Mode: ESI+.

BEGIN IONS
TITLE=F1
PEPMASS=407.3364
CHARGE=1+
57.070 2 C4H9+
89.060 100
113.000 6
133.086 48
151.096 4 C6H15O4+
169.026 14
177.112 7
195.123 6 C8H19O5+
239.149 21 C10H23O6+ (loss of C12H24)
333.149 10
334.154 4
END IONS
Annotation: Tentative: Laureth-5 (C22H46O6, [M+H]+), CCCCCCCCCCCCOCCOCCOCCOCCOCCO, or a close isomer. Branching and double-bond position are not determined by this spectrum. Compound class: Organic oxygen compounds / Organooxygen compounds. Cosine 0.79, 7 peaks. Eluted at 7.0 min.

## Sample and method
Organism or sample type: Mus musculus
Instrument: Q Exactive
Study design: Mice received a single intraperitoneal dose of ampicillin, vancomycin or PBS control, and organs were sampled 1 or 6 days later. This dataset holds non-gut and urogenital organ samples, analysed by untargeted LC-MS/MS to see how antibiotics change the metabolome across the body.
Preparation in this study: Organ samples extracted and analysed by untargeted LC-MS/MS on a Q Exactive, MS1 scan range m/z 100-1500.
Run details: material: lung; sex: female
Project: ABX 3D Mouse Plates 22-28
Keywords: 3DMouse
